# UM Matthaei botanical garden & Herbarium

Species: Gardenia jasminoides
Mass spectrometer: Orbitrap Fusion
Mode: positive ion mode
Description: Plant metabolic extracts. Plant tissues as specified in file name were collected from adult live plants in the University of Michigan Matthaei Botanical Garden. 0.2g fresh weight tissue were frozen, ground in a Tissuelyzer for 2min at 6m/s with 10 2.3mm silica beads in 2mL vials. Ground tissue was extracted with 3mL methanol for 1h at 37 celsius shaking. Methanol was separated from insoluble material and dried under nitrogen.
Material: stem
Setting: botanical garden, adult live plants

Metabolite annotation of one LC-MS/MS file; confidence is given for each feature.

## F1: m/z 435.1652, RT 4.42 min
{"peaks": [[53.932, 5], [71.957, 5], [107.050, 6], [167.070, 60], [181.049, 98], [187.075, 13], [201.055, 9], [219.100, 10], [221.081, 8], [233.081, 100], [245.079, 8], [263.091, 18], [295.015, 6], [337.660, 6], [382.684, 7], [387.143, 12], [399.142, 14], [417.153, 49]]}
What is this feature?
Likely formula C22H26O9 ([M+H]+, ion C22H27O9+). Class: Furanoid lignans. Estimated probability 0.97.
Possible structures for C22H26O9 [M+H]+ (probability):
Ciwujiatone, COc1cc(C(=O)C2COC(c3cc(OC)c(O)c(OC)c3)C2CO)cc(OC)c1O, p=59%
not listed, p=41%
Annotated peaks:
167.070 = C9H11O3+
181.049 = C9H9O4+
187.075 = C12H11O2+
201.055 = C12H9O3+
219.100 = C13H15O3+
221.081 = C12H13O4+
233.081 = C13H13O4+
245.079 = C14H13O4+
263.091 = C14H15O5+
387.143 = C21H23O7+
399.142 = C22H23O7+
417.153 = C22H25O8+

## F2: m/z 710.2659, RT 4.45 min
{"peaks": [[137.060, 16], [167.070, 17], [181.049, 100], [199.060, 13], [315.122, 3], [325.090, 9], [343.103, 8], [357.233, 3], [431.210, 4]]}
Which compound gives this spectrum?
Likely formula C33H40O16 ([M+NH4]+, ion C33H44NO16+). Class: Tannins. Estimated probability 0.98.
Annotated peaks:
137.060 = C8H9O2+
167.070 = C9H11O3+
181.049 = C9H9O4+
199.060 = C9H11O5+
325.090 = C15H17O8+
343.103 = C15H19O9+

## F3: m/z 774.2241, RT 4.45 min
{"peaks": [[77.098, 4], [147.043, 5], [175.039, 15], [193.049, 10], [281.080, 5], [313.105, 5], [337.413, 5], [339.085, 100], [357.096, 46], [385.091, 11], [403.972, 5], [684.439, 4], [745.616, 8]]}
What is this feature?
Unknown.

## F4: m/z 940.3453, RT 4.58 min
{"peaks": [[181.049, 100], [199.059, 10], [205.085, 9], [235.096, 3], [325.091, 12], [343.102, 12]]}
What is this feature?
No annotation.

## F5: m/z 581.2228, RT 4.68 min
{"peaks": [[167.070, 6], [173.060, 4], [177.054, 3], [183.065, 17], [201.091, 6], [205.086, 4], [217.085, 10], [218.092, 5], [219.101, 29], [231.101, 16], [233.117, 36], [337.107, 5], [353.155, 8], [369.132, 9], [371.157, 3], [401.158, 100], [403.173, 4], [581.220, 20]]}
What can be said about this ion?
Composition C28H37O13+; not identified further. Estimated probability 0.99.
Annotated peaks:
167.070 = C9H11O3+
173.060 = C11H9O2+
183.065 = C9H11O4+
201.091 = C13H13O2+
205.086 = C12H13O3+
217.085 = C13H13O3+
219.101 = C13H15O3+
231.101 = C14H15O3+
233.117 = C14H17O3+
369.132 = C21H21O6+
401.158 = C22H25O7+
403.173 = C22H27O7+
581.220 = precursor
